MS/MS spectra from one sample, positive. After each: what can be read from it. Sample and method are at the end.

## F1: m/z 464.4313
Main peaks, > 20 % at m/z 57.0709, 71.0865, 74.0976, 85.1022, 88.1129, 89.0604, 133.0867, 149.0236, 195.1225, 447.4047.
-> Composition C26H58NO5+; not identified further. Elutes at 3.9 min. Energy setting: 40.

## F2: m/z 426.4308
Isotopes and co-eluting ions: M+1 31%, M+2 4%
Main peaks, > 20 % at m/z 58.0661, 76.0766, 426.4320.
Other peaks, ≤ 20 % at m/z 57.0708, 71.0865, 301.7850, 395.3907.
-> Ion C27H56NO2+, likely [M+H]+ of C27H55NO2; structure open. Class: Fatty Acyls. Elutes at 4.4 min. Energy setting: 40.

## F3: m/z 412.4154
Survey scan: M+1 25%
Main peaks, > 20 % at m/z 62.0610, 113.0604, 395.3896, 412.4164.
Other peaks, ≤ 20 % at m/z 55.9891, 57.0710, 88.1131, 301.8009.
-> Fragments are those of a N-acylethanolamine. Mass fits NAE 24:0, C26H53NO2, as [M+H]+. Elutes at 4.4 min. Energy setting: 40.

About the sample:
MS platform: Thermo Q Exactive HF hybrid Orbitrap
Sample metadata: run type: blank
Dataset: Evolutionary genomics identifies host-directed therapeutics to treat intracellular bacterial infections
